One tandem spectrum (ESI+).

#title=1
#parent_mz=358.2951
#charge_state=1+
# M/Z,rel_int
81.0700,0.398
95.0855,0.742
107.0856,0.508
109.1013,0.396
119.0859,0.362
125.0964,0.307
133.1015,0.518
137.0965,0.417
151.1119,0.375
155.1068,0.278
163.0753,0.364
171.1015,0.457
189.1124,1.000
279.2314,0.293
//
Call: Best ion formula, uncertain: C20H40NO4+. RT 4.8 min.
Peaks:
- 81.0700 = C6H9+
- 95.0855 = C7H11+
- 107.0856 = C8H11+
- 109.1013 = C8H13+
- 119.0859 = C9H11+
- 125.0964 = C8H13O+
- 133.1015 = C10H13+
- 137.0965 = C9H13O+
- 151.1119 = C10H15O+
- 155.1068 = C9H15O2+
- 163.0753 = C10H11O2+ (C10H29NO2 lost)
- 171.1015 = C9H15O3+ (C11H25NO lost)
- 189.1124 = C9H17O4+ (C11H23N lost)
- 279.2314 = C18H31O2+ (C2H9NO2 lost)

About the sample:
Organism: Homo sapiens
Mass spectrometer: Q Exactive
Study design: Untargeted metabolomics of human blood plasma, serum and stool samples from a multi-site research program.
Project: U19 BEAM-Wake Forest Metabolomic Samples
